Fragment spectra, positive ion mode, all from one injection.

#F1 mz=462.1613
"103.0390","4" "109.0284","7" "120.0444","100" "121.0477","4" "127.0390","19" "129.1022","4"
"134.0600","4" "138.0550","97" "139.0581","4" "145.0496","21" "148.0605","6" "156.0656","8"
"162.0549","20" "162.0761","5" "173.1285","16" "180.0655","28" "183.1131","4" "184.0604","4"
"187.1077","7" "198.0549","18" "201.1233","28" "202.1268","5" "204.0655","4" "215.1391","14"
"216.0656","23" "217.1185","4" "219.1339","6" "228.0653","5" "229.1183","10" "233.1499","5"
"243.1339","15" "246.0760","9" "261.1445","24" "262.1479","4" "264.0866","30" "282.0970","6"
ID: Likely formula C19H27NO12 ([M+H]+, ion C19H28NO12+). RT 2.0 min.
Peak formulas, by exact mass: 109.0284: C6H5O2+ | 120.0444: C7H6NO+ | 127.0390: C6H7O3+ | 134.0600: C8H8NO+ | 138.0550: C7H8NO2+ | 145.0496: C6H9O4+ | 148.0605: C5H10NO4+ | 156.0656: C7H10NO3+ | 162.0549: C9H8NO2+ | 162.0761: C6H12NO4+ | 180.0655: C9H10NO3+ | 198.0549: C12H8NO2+ | 204.0655: C11H10NO3+ | 216.0656: C12H10NO3+ | 228.0653: C13H10NO3+ | 246.0760: C13H12NO4+ | 264.0866: C13H14NO5+ | 282.0970: C13H16NO6+

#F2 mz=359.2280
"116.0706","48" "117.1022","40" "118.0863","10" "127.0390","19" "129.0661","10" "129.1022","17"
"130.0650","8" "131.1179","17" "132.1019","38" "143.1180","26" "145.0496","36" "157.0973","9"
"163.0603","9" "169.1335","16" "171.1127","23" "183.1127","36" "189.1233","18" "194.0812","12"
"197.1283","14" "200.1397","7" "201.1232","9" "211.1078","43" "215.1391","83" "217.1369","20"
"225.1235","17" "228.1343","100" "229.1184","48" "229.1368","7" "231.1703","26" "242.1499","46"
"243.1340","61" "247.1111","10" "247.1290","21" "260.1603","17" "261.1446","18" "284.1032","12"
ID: Likely formula C16H30N4O5 ([M+H]+, ion C16H31N4O5+). RT 2.0 min.
Peak formulas, by exact mass: 116.0706: C5H10NO2+ | 117.1022: C5H13N2O+ | 118.0863: C5H12NO2+ | 127.0390: C6H7O3+ | 129.0661: C5H9N2O2+ | 129.1022: C6H13N2O+ | 130.0650: C9H8N+ | 131.1179: C6H15N2O+ | 132.1019: C6H14NO2+ | 143.1180: C7H15N2O+ | 145.0496: C6H9O4+ | 157.0973: C7H13N2O2+ | 163.0603: C6H11O5+ | 169.1335: C9H17N2O+ | 171.1127: C8H15N2O2+ | 183.1127: C9H15N2O2+ | 189.1233: C8H17N2O3+ | 194.0812: C10H12NO3+ | 197.1283: C10H17N2O2+ | 200.1397: C9H18N3O2+ | 201.1232: C9H17N2O3+ | 211.1078: C10H15N2O3+ | 215.1391: C10H19N2O3+ | 225.1235: C11H17N2O3+ | 228.1343: C10H18N3O3+ | 229.1184: C10H17N2O4+ | 231.1703: C11H23N2O3+ | 242.1499: C11H20N3O3+ | 243.1340: C11H19N2O4+ | 247.1290: C10H19N2O5+ | 260.1603: C11H22N3O4+ | 261.1446: C11H21N2O5+

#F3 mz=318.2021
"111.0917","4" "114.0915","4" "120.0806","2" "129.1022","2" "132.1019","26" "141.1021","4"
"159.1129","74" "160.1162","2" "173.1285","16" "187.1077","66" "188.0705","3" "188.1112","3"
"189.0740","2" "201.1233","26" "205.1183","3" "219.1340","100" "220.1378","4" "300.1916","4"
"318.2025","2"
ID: Likely formula C14H27N3O5 ([M+H]+, ion C14H28N3O5+). RT 2.1 min.
Peak formulas, by exact mass: 111.0917: C6H11N2+ | 132.1019: C6H14NO2+ | 141.1021: C7H13N2O+ | 159.1129: C7H15N2O2+ | 173.1285: C8H17N2O2+ | 187.1077: C8H15N2O3+ | 201.1233: C9H17N2O3+ | 219.1340: C9H19N2O4+ | 300.1916: C14H26N3O4+ | 318.2025: precursor

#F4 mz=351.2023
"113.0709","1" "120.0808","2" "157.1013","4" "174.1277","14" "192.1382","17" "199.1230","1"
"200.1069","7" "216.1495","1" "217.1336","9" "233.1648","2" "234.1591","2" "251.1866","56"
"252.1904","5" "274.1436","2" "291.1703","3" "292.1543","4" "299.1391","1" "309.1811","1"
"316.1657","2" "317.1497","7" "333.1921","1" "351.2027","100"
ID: Likely formula C17H26N4O4 ([M+H]+, ion C17H27N4O4+). RT 2.1 min.
Chance of each structure for C17H26N4O4 [M+H]+: NC(N)=NCCCC(O)C(Cc1ccccc1)NC(=O)CCC(=O)O (in silico): 21% | other: 79%
Peak formulas, by exact mass: 157.1013: C12H13+ | 174.1277: C12H16N+ | 192.1382: C12H18NO+ | 200.1069: C13H14NO+ | 217.1336: C13H17N2O+ | 251.1866: C13H23N4O+ | 291.1703: C16H23N2O3+ | 292.1543: C16H22NO4+ | 351.2027: precursor

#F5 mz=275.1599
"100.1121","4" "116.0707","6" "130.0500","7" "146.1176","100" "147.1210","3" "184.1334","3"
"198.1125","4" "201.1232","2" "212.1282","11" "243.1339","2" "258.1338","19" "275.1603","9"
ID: Likely formula C12H22N2O5 ([M+H]+, ion C12H23N2O5+). RT 2.2 min.
Peak formulas, by exact mass: 100.1121: C6H14N+ | 116.0707: C5H10NO2+ | 130.0500: C5H8NO3+ | 146.1176: C7H16NO2+ | 198.1125: C10H16NO3+ | 212.1282: C11H18NO3+ | 258.1338: C12H20NO5+ | 275.1603: precursor

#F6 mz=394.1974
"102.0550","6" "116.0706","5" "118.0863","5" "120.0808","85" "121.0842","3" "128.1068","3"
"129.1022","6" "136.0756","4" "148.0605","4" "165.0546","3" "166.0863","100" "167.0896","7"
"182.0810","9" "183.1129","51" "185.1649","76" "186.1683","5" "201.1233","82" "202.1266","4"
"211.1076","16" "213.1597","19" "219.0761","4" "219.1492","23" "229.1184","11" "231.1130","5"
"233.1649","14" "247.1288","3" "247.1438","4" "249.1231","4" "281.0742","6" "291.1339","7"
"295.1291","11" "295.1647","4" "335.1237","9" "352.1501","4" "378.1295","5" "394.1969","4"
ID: [M+H]+ of C19H27N3O6. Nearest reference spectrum Glu-Val-Phe, CC(C)C(N=C(O)C(N)CCC(=O)O)C(O)=NC(Cc1ccccc1)C(=O)O; the fit is partial, so an isomer is as likely. RT 2.2 min.
Peak formulas, by exact mass: 102.0550: C4H8NO2+ | 120.0808: C8H10N+ | 166.0863: C9H12NO2+ | 183.1129: C9H15N2O2+ | 201.1233: C9H17N2O3+ | 211.1076: C10H15N2O3+ | 229.1184: C10H17N2O4+ | 394.1969: precursor

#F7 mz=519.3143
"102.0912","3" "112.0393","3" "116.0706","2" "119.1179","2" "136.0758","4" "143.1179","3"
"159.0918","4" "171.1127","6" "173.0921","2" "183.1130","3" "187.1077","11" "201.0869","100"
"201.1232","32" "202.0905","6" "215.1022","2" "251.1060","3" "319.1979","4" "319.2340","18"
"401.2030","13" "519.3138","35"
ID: Likely formula C22H42N6O8 ([M+H]+, ion C22H43N6O8+). RT 2.3 min.
Peak formulas, by exact mass: 171.1127: C8H15N2O2+ | 187.1077: C8H15N2O3+ | 201.0869: C8H13N2O4+ | 201.1232: C9H17N2O3+ | 319.1979: C13H27N4O5+ | 319.2340: C14H31N4O4+ | 401.2030: C17H29N4O7+ | 519.3138: precursor

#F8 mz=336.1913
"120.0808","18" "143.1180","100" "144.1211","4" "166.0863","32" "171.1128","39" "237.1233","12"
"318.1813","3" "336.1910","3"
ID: Likely formula C17H25N3O4 ([M+H]+, ion C17H26N3O4+). RT 2.3 min.
Chance of each structure for C17H25N3O4 [M+H]+: Gly-Leu-Phe, CC(C)CC(NC(=O)CN)C(=O)NC(Cc1ccccc1)C(=O)O: 18% | Leu-Gly-Phe, CC(C)CC(N)C(=O)NCC(=O)NC(Cc1ccccc1)C(=O)O: 5% | Val-Ala-Phe, CC(NC(=O)C(N)C(C)C)C(=O)NC(Cc1ccccc1)C(=O)O: 4% | other: 73%
Peak formulas, by exact mass: 120.0808: C8H10N+ | 143.1180: C7H15N2O+ | 166.0863: C9H12NO2+ | 171.1128: C8H15N2O2+ | 237.1233: C12H17N2O3+ | 336.1910: precursor

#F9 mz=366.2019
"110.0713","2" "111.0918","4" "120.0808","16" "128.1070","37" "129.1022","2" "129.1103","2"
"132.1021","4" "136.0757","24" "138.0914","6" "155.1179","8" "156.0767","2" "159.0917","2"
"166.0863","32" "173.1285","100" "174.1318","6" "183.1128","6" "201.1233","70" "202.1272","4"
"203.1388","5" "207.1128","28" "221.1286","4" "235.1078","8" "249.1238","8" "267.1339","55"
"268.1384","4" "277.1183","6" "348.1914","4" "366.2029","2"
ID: Likely formula C18H27N3O5 ([M+H]+, ion C18H28N3O5+). Class: Polypeptides. RT 2.4 min.
Chance of each structure for C18H27N3O5 [M+H]+: Val-Thr-Phe, CC(C)C(N)C(=O)NC(C(=O)NC(Cc1ccccc1)C(=O)O)C(C)O: 44% | other: 56%
Peak formulas, by exact mass: 111.0918: C6H11N2+ | 120.0808: C8H10N+ | 128.1070: C7H14NO+ | 136.0757: C8H10NO+ | 138.0914: C8H12NO+ | 155.1179: C8H15N2O+ | 166.0863: C9H12NO2+ | 173.1285: C8H17N2O2+ | 183.1128: C9H15N2O2+ | 201.1233: C9H17N2O3+ | 203.1388: C9H19N2O3+ | 207.1128: C11H15N2O2+ | 235.1078: C12H15N2O3+ | 249.1238: C13H17N2O3+ | 267.1339: C13H19N2O4+ | 277.1183: C14H17N2O4+ | 348.1914: C18H26N3O4+ | 366.2029: precursor

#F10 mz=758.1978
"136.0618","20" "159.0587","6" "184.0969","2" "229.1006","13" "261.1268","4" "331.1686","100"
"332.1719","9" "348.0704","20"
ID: Ion formula C25H42N7O14P2S+; adduct and structure open. RT 2.4 min.
Peak formulas, by exact mass: 136.0618: C5H6N5+ | 159.0587: C6H11N2OS+

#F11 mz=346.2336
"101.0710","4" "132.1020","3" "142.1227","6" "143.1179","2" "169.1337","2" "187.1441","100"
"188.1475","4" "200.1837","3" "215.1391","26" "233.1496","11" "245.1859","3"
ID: Likely formula C16H31N3O5 ([M+H]+, ion C16H32N3O5+). RT 2.5 min.
Peak formulas, by exact mass: 142.1227: C8H16NO+ | 187.1441: C9H19N2O2+ | 215.1391: C10H19N2O3+ | 233.1496: C10H21N2O4+

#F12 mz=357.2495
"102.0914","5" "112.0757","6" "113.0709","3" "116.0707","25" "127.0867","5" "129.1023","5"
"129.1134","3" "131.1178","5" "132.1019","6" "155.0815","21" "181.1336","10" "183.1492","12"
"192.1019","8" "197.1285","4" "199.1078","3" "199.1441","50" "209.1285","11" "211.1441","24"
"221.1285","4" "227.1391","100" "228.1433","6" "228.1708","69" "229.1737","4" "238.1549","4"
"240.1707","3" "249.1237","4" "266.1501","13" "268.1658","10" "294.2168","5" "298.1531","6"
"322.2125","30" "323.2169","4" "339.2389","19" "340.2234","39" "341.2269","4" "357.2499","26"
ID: Ion formula C17H33N4O4+; adduct and structure open. Class: Carboxylic acids and derivatives. RT 2.6 min.
Peak formulas, by exact mass: 102.0914: C5H12NO+ | 112.0757: C6H10NO+ | 116.0707: C5H10NO2+ | 127.0867: C6H11N2O+ | 129.1023: C6H13N2O+ | 131.1178: C6H15N2O+ | 132.1019: C6H14NO2+ | 155.0815: C7H11N2O2+ | 181.1336: C10H17N2O+ | 183.1492: C10H19N2O+ | 192.1019: C11H14NO2+ | 199.1441: C10H19N2O2+ | 209.1285: C11H17N2O2+ | 211.1441: C11H19N2O2+ | 227.1391: C11H19N2O3+ | 228.1708: C11H22N3O2+ | 268.1658: C13H22N3O3+ | 294.2168: C16H28N3O2+ | 322.2125: C17H28N3O3+ | 339.2389: C17H31N4O3+ | 340.2234: C17H30N3O4+ | 357.2499: precursor

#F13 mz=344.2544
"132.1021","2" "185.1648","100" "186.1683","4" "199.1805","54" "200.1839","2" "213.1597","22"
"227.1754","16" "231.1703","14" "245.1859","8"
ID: Likely formula C17H33N3O4 ([M+H]+, ion C17H34N3O4+). RT 2.6 min.
Peak formulas, by exact mass: 185.1648: C10H21N2O+ | 199.1805: C11H23N2O+ | 213.1597: C11H21N2O2+ | 227.1754: C12H23N2O2+ | 231.1703: C11H23N2O3+ | 245.1859: C12H25N2O3+

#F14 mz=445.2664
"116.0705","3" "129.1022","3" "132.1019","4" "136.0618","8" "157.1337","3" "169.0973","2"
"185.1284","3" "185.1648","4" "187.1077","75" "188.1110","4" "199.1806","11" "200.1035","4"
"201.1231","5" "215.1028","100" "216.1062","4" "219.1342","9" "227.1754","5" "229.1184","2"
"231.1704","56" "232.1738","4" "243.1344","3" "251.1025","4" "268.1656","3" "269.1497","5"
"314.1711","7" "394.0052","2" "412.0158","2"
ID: Likely formula C20H36N4O7 ([M+H]+, ion C20H37N4O7+). RT 2.6 min.
Peak formulas, by exact mass: 187.1077: C8H15N2O3+ | 199.1806: C11H23N2O+ | 201.1231: C9H17N2O3+ | 215.1028: C9H15N2O4+ | 219.1342: C9H19N2O4+ | 227.1754: C12H23N2O2+ | 231.1704: C11H23N2O3+ | 269.1497: C13H21N2O4+ | 314.1711: C14H24N3O5+

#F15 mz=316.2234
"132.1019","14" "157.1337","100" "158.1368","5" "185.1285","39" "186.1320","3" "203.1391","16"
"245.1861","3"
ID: Likely formula C15H29N3O4 ([M+H]+, ion C15H30N3O4+). RT 2.7 min.
Chance of each structure for C15H29N3O4 [M+H]+: Leu-Ala-Leu, CC(C)CC(N)C(=O)NC(C)C(=O)NC(CC(C)C)C(=O)O: 6% | Ala-Ile-Ile, CCC(C)C(NC(=O)C(NC(=O)C(C)N)C(C)CC)C(=O)O: 3% | Ala-Leu-Ile, CCC(C)C(NC(=O)C(CC(C)C)NC(=O)C(C)N)C(=O)O: 3% | other: 88%
Peak formulas, by exact mass: 132.1019: C6H14NO2+ | 157.1337: C8H17N2O+ | 185.1285: C9H17N2O2+ | 203.1391: C9H19N2O3+

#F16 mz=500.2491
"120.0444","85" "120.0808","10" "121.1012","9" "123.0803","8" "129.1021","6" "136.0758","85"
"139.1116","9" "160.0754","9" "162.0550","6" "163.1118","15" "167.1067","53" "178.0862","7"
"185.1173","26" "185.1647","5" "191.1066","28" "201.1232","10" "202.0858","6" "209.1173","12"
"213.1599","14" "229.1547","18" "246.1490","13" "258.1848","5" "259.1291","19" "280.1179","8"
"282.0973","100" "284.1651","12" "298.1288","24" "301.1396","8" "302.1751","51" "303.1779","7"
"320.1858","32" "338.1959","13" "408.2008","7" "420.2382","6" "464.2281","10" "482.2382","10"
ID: Likely formula C24H37NO10 ([M+H]+, ion C24H38NO10+). RT 2.9 min.
Peak formulas, by exact mass: 120.0444: C7H6NO+ | 120.0808: C8H10N+ | 121.1012: C9H13+ | 123.0803: C8H11O+ | 136.0758: C8H10NO+ | 139.1116: C9H15O+ | 160.0754: C10H10NO+ | 162.0550: C9H8NO2+ | 163.1118: C11H15O+ | 167.1067: C10H15O2+ | 178.0862: C10H12NO2+ | 185.1173: C10H17O3+ | 191.1066: C12H15O2+ | 202.0858: C12H12NO2+ | 209.1173: C12H17O3+ | 246.1490: C15H20NO2+ | 258.1848: C17H24NO+ | 280.1179: C14H18NO5+ | 282.0973: C13H16NO6+ | 298.1288: C14H20NO6+ | 302.1751: C18H24NO3+ | 320.1858: C18H26NO4+ | 338.1959: C18H28NO5+ | 408.2008: C21H30NO7+ | 420.2382: C23H34NO6+ | 464.2281: C24H34NO8+ | 482.2382: C24H36NO9+

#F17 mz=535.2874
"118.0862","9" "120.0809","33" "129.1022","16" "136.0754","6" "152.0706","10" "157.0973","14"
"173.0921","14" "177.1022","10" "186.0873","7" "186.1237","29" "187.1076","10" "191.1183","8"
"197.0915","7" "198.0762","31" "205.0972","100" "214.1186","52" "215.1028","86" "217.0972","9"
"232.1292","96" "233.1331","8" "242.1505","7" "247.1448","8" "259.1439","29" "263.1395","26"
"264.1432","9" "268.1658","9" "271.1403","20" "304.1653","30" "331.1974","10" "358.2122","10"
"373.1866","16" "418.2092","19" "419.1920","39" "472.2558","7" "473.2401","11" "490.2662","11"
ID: Likely formula C25H38N6O7 ([M+H]+, ion C25H39N6O7+). RT 2.9 min.
Peak formulas, by exact mass: 118.0862: C5H12NO2+ | 120.0809: C8H10N+ | 129.1022: C6H13N2O+ | 136.0754: C8H10NO+ | 152.0706: C8H10NO2+ | 157.0973: C7H13N2O2+ | 173.0921: C7H13N2O3+ | 177.1022: C10H13N2O+ | 186.0873: C7H12N3O3+ | 186.1237: C8H16N3O2+ | 187.1076: C8H15N2O3+ | 191.1183: C11H15N2O+ | 197.0915: C9H13N2O3+ | 198.0762: C9H12NO4+ | 205.0972: C11H13N2O2+ | 214.1186: C9H16N3O3+ | 215.1028: C9H15N2O4+ | 217.0972: C12H13N2O2+ | 232.1292: C9H18N3O4+ | 242.1505: C11H20N3O3+ | 247.1448: C14H19N2O2+ | 259.1439: C15H19N2O2+ | 263.1395: C14H19N2O3+ | 268.1658: C13H22N3O3+ | 271.1403: C11H19N4O4+ | 304.1653: C16H22N3O3+ | 331.1974: C14H27N4O5+ | 358.2122: C20H28N3O3+ | 373.1866: C19H25N4O4+ | 418.2092: C20H28N5O5+ | 419.1920: C20H27N4O6+ | 472.2558: C24H34N5O5+ | 473.2401: C24H33N4O6+ | 490.2662: C24H36N5O6+

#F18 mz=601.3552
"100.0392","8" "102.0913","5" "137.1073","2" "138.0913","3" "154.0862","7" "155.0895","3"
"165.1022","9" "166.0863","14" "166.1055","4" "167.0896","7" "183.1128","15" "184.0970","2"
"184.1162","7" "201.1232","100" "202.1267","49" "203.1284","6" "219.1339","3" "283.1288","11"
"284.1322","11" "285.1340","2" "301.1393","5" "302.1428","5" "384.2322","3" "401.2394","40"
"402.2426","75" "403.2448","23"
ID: Likely formula C27H48N6O9 ([M+H]+, ion C27H49N6O9+). RT 2.9 min.
Chance of each structure for C27H48N6O9 [M+H]+: deferrioxamine E, O=C1CCC(O)=NCCCCCN(O)C(=O)CCC(O)=NCCCCCN(O)C(=O)CCC(O)=NCCCCCN1O: 23% | other: 77%
Peak formulas, by exact mass: 100.0392: C4H6NO2+ | 102.0913: C5H12NO+ | 154.0862: C8H12NO2+ | 165.1022: C9H13N2O+ | 166.0863: C9H12NO2+ | 183.1128: C9H15N2O2+ | 201.1232: C9H17N2O3+ | 283.1288: C13H19N2O5+ | 301.1393: C13H21N2O6+ | 401.2394: C18H33N4O6+

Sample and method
Mass spectrometer: Q Exactive
This injection: run type: pooled QC; method: C18 reversed phase, positive mode DDA, Q Exactive
Project: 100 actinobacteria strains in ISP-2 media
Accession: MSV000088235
